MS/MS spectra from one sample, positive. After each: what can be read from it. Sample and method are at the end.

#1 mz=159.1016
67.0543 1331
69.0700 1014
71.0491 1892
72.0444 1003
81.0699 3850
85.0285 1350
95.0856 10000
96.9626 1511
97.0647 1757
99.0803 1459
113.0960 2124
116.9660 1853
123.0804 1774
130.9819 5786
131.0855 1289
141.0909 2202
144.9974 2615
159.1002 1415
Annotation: C8H15O3+; most likely C8H14O3 as [M+H]+. No structure assigned. It comes off at 0.2 min.
Peak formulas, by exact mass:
- 67.0543 C5H7+
- 69.0700 C5H9+
- 71.0491 C4H7O+
- 81.0699 C6H9+
- 85.0285 C4H5O2+
- 95.0856 C7H11+
- 97.0647 C6H9O+
- 99.0803 C6H11O+
- 113.0960 C7H13O+
- 123.0804 C8H11O+
- 141.0909 C8H13O2+
- 159.1002 C8H15O3+ precursor

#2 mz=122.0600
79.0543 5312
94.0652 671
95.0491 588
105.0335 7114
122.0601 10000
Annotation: The ion is C7H8NO+. Likely class: Benzene and substituted derivatives. It comes off at 0.3 min.
Peak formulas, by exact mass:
- 79.0543 C6H7+
- 94.0652 C6H8N+
- 95.0491 C6H7O+
- 105.0335 C7H5O+
- 122.0601 C7H8NO+ precursor

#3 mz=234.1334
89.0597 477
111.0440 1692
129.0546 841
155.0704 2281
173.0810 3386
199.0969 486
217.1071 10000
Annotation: The ion is C10H20NO5+. It comes off at 0.1 min.
Peak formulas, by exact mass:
- 89.0597 C4H9O2+
- 111.0440 C6H7O2+
- 129.0546 C6H9O3+
- 155.0704 C8H11O3+
- 173.0810 C8H13O4+
- 199.0969 C10H15O4+
- 217.1071 C10H17O5+

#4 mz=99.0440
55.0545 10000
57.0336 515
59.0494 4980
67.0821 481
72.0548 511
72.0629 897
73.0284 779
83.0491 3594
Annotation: The ion is C5H7O2+. It comes off at 0.3 min.
Peak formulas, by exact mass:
- 55.0545 C4H7+
- 57.0336 C3H5O+
- 73.0284 C3H5O2+

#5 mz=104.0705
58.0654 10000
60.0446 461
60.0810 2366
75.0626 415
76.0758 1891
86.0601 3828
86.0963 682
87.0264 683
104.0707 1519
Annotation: C4H10NO2+; most likely C4H9NO2 as [M+H]+. No structure assigned. It comes off at 0.3 min.
Peak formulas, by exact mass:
- 58.0654 C3H8N+
- 60.0446 C2H6NO+
- 60.0810 C3H10N+
- 76.0758 C3H10NO+
- 86.0601 C4H8NO+
- 104.0707 C4H10NO2+ precursor

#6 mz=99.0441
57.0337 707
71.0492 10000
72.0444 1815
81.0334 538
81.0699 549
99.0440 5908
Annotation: The ion is C5H7O2+. It comes off at 0.2 min.
Peak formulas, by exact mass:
- 57.0337 C3H5O+
- 71.0492 C4H7O+
- 81.0334 C5H5O+
- 99.0440 C5H7O2+ precursor
Possible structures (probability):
- Levulinic acid, CC(=O)CCC(=O)O as [M+H-H2O]+, p=0.30
- 2-methylbut-2-enedial, CC(C=O)=CC=O as [M+H]+, p=0.05
- alpha-Angelica lactone, CC1=CCC(=O)O1 as [M+H]+, p=0.03
- other, p=0.62

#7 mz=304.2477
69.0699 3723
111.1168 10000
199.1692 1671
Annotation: The ion is C16H34NO4+. Likely class: Carboxylic acids and derivatives. It comes off at 0.1 min.
Peak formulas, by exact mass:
- 69.0699 C5H9+
- 111.1168 C8H15+
- 199.1692 C12H23O2+

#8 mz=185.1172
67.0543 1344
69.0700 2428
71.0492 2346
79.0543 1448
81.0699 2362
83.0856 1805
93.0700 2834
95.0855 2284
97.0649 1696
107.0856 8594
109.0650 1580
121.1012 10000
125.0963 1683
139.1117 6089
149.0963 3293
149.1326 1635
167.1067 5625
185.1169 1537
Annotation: The ion is C10H17O3+. It comes off at 0.3 min.
Peak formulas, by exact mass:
- 67.0543 C5H7+
- 69.0700 C5H9+
- 71.0492 C4H7O+
- 79.0543 C6H7+
- 81.0699 C6H9+
- 83.0856 C6H11+
- 93.0700 C7H9+
- 95.0855 C7H11+
- 97.0649 C6H9O+
- 107.0856 C8H11+
- 109.0650 C7H9O+
- 121.1012 C9H13+
- 125.0963 C8H13O+
- 139.1117 C9H15O+
- 149.0963 C10H13O+
- 167.1067 C10H15O2+
- 185.1169 C10H17O3+ precursor

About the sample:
Instrument: Q Exactive HF
Run details: run type: pooled QC; method: reverse phase, positive mode, data dependent acquisition, Q Exactive HF
Dataset: Komagataella phaffii metabolites RP MeOH
